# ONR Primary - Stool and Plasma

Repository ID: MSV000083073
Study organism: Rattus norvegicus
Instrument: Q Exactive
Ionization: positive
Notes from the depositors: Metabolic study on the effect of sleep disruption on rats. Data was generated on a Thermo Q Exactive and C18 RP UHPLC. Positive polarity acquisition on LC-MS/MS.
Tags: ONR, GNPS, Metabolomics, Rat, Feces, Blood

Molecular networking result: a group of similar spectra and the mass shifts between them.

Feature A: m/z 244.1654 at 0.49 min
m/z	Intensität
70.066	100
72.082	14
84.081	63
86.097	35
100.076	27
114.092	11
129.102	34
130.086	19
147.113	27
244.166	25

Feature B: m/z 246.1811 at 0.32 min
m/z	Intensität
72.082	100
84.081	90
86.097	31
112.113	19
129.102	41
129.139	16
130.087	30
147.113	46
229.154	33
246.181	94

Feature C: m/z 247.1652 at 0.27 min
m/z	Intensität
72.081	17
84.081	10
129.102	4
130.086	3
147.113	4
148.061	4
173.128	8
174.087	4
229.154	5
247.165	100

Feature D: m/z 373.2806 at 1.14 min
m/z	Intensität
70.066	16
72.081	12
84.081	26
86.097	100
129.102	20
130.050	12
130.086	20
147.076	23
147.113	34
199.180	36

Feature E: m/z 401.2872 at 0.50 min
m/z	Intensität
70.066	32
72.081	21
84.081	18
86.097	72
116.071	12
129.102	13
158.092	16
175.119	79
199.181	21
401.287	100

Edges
E - D: 28.007 (+N2)
D - A: 129.115 (+C7H15NO)
B - A: 2.016 (+H2)
C - B: 0.984 (+O -HN)

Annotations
D: Fragments: 199.180 C11H23N2O+, 147.113 C6H15N2O2+, 86.097 C5H12N+, 84.081 C5H10N+. C18H36N4O4, seen as [M+H]+. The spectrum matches isoleucylisoleucyllysine, CCC(C)C(N)C(=O)NC(C(=O)NC(CCCCN)C(=O)O)C(C)CC (MSI level 2). Regioisomers cannot be ruled out by MS2. Compound class: Organic Polymers > Polypeptides.
E: [M+H]+, C18H36N6O4, CCC(C)C(NC(=O)C(N)CC(C)C)C(=O)NC(CCCN=C(N)N)C(=O)O, leucylisoleucylarginine [level 2] Could also be leucylleucylarginine (CC(C)CC(N)C(=O)NC(CC(C)C)C(=O)NC(CCCN=C(N)N)C(=O)O).
A: Fragments: 129.102 C6H13N2O+, 86.097 C5H12N+, 84.081 C5H10N+, 70.066 C4H8N+. Likely formula C11H21N3O3 ([M+H]+, ion C11H22N3O3+). Class: Carboxylic acids and derivatives.
B: Fragments: 147.113 C6H15N2O2+, 84.081 C5H10N+, 72.082 C4H10N+. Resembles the [M+H]+ spectrum of Lysyl-Isoleucine (CCC(C)C(NC(=O)C(N)CCCCN)C(=O)O, m/z 260.1969); the precursor differs by -CH2. That gives C11H23N3O3 ([M+H]+). Treat the relationship as a lead only.
C: Peaks explained: 173.128 C8H17N2O2+, 84.081 C5H10N+, 72.081 C4H10N+. Likely formula C11H22N2O4 ([M+H]+, ion C11H23N2O4+).
